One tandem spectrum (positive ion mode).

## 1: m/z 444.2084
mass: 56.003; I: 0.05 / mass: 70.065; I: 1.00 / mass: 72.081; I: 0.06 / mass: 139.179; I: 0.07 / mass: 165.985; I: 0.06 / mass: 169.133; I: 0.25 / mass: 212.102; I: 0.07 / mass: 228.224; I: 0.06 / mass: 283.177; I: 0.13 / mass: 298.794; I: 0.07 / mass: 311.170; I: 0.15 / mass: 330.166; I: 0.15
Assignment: Likely formula C18H29N5O8 ([M+H]+, ion C18H30N5O8+). RT 1.9 min.
Possible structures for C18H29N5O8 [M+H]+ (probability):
CC(C)C(NC(=O)C1CCCN1C(=O)C(N)CC(N)=O)C(=O)NC(CC(=O)O)C(=O)O (in silico): 0.17
other: 0.83
Peak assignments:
70.065 = C4H8N+
72.081 = C4H10N+
169.133 = C9H17N2O+
212.102 = C9H14N3O3+
283.177 = C15H25NO4+•
330.166 = C14H24N3O6+

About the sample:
Organism or sample type: Mus musculus
MS platform: Q Exactive
Run details: material: kidney; genotype: Baat knockout; extract: 70% methanol
Project: BAAT knockout mouse metabolome
